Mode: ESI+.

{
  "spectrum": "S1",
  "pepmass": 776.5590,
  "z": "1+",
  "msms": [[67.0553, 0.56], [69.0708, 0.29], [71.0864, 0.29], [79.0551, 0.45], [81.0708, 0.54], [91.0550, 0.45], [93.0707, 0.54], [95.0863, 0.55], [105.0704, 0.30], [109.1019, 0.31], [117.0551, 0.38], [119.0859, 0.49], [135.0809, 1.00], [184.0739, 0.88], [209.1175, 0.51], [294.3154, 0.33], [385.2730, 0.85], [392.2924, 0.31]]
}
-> Composition C45H79NO7P+; not identified further. Retention 13.6 min.
Fragment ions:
  67.0553 C5H7+
  69.0708 C5H9+
  71.0864 C5H11+
  79.0551 C6H7+
  81.0708 C6H9+
  91.0550 C7H7+
  93.0707 C7H9+
  95.0863 C7H11+
  105.0704 C8H9+
  109.1019 C8H13+
  117.0551 C5H9O3+
  119.0859 C9H11+
  135.0809 C9H11O+
  184.0739 C5H15NO4P+
  209.1175 C12H17O3+
  294.3154 C20H40N+
  392.2924 C20H43NO4P+

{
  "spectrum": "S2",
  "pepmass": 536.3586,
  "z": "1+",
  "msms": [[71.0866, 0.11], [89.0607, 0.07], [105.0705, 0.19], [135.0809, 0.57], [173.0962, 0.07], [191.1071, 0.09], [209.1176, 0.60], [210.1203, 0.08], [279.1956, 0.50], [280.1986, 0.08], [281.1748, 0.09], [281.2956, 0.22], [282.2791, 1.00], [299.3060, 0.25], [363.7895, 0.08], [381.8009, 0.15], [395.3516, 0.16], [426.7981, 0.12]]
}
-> Composition C30H50NO7+; not identified further. Retention 13.6 min.
Fragment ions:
  71.0866 C5H11+
  105.0705 C8H9+
  135.0809 C9H11O+
  173.0962 C12H13O+
  191.1071 C12H15O2+
  209.1176 C12H17O3+
  279.1956 C17H27O3+
  281.1748 C16H25O4+
  282.2791 C18H36NO+
  395.3516 C25H47O3+

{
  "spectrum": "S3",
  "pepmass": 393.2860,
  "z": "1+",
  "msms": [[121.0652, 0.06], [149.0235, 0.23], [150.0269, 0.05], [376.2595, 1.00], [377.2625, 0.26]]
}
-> Best ion formula, uncertain: C21H37N4O3+. Retention 13.6 min.
Chance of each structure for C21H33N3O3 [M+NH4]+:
  0.25 CC(C)(C)C(=O)Nc1cc(NC(=O)C(C)(C)C)cc(NC(=O)C(C)(C)C)c1
  0.75 none of these
Fragment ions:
  121.0652 C8H9O+
  149.0235 C8H5O3+
  376.2595 C21H34N3O3+ (loss of NH3)

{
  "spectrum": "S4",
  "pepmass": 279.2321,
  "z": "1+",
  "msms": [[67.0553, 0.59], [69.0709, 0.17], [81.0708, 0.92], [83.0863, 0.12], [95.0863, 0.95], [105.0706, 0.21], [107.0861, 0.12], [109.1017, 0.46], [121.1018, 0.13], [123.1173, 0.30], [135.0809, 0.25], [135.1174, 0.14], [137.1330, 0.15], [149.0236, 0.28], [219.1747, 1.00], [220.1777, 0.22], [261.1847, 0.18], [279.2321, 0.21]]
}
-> Composition C18H31O2+; not identified further. Retention 13.6 min.
Fragment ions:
  67.0553 C5H7+
  69.0709 C5H9+
  81.0708 C6H9+
  83.0863 C6H11+
  95.0863 C7H11+
  105.0706 C8H9+
  107.0861 C8H11+
  109.1017 C8H13+
  121.1018 C9H13+
  123.1173 C9H15+
  135.0809 C9H11O+
  135.1174 C10H15+
  137.1330 C10H17+
  219.1747 C15H23O+ (loss of C3H8O)
  279.2321 C18H31O2+ (precursor)

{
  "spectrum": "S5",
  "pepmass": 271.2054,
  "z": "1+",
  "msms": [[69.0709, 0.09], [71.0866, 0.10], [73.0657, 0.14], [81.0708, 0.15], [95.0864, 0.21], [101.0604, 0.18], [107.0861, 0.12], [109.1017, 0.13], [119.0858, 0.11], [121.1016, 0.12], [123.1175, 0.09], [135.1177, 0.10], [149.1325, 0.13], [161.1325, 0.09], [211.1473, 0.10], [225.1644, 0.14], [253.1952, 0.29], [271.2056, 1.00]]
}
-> Composition C19H27O+; not identified further. Retention 13.7 min.
Fragment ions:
  69.0709 C5H9+
  71.0866 C5H11+
  73.0657 C4H9O+
  81.0708 C6H9+
  95.0864 C7H11+
  107.0861 C8H11+
  109.1017 C8H13+
  119.0858 C9H11+
  121.1016 C9H13+
  123.1175 C9H15+
  135.1177 C10H15+
  149.1325 C11H17+
  161.1325 C12H17+
  225.1644 C17H21+ (loss of C2H6O)
  253.1952 C19H25+ (loss of H2O)
  271.2056 C19H27O+ (precursor)

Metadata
Sample origin: Fusarium fujikuroi
Instrument: Q Exactive
Study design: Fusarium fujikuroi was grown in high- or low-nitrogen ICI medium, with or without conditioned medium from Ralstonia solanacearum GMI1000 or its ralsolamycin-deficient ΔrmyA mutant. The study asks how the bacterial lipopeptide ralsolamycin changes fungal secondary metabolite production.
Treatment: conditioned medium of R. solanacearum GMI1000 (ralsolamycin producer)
Medium: low-nitrogen ICI medium (6 mM NH4NO3)
Material: culture extract
Dataset: Fusarium
MassIVE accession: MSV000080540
